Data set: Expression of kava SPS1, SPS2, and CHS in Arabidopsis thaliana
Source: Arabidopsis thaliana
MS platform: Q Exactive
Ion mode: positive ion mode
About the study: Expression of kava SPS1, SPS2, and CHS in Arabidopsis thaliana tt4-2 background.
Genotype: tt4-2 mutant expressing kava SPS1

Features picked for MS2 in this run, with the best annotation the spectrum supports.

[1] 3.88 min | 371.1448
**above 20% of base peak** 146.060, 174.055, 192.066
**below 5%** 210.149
Ion C16H23N2O8+, likely [M+NH4]+ of C16H19NO8; structure open. Estimated probability 0.99.
Ranked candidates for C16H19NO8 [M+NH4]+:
2-oxindole-3-acetyl-glucose, O=C(CC1C(=O)Nc2ccccc21)OC1OC(CO)C(O)C(O)C1O, p=0.35
O=C(O)Cc1cn(OC2OC(CO)C(O)C(O)C2O)c2ccccc12, p=0.03
O=C(O)CC1C(=O)N(C2OC(CO)C(O)C(O)C2O)c2ccccc21, p=0.03
not listed, p=0.59
Peak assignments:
146.060: C9H8NO+
174.055: C10H8NO2+
192.066: C10H10NO3+

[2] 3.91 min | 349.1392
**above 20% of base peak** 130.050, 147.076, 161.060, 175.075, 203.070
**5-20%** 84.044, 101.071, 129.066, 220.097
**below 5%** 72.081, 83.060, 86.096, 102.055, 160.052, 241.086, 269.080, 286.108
Composition C17H21N2O6+; not identified further. Estimated probability 0.99.
Peak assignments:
83.060: C4H7N2+
84.044: C4H6NO+
101.071: C4H9N2O+
129.066: C5H9N2O2+
130.050: C5H8NO3+
147.076: C5H11N2O3+
161.060: C10H9O2+
175.075: C11H11O2+
203.070: C12H11O3+
220.097: C12H14NO3+

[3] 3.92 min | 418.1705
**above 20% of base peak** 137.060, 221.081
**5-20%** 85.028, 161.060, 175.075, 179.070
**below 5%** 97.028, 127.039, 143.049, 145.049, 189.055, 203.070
Ion C18H28NO10+, likely [M+NH4]+ of C18H24O10; structure open. Estimated probability 0.99.
Peak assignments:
85.028: C4H5O2+
137.060: C8H9O2+
145.049: C6H9O4+
161.060: C10H9O2+
175.075: C11H11O2+
179.070: C10H11O3+
221.081: C12H13O4+

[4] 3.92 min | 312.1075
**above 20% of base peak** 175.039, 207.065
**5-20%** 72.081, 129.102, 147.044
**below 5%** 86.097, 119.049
Ion C14H18NO7+, likely [M+H]+ of C14H17NO7; structure open. Estimated probability 0.99.
Ranked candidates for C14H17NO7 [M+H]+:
COc1cc(C=CC(=O)NC(CO)C(=O)O)cc(OC)c1O (in silico), p=0.15
COc1cc(C=CC(=O)OCC(N)C(=O)O)cc(OC)c1O (in silico), p=0.04
not listed, p=0.81
Peak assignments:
72.081: C4H10N+
119.049: C8H7O+
147.044: C9H7O2+
175.039: C10H7O3+
207.065: C11H11O4+

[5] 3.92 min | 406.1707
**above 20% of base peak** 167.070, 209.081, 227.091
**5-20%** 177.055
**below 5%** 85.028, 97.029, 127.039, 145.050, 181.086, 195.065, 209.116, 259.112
Ion C17H28NO10+, likely [M+NH4]+ of C17H24O10; structure open. Class: Organooxygen compounds. Estimated probability 0.99.
Ranked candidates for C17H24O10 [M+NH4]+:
COc1cc(CCC(=O)O)cc(OC)c1OC1OC(CO)C(O)C(O)C1O (in silico), p=0.16
COc1cc(CCC(=O)OC2OC(CO)C(O)C(O)C2O)cc(OC)c1O (in silico), p=0.03
not listed, p=0.81
Peak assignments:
85.028: C4H5O2+
167.070: C9H11O3+
177.055: C10H9O3+
209.081: C11H13O4+
227.091: C11H15O5+
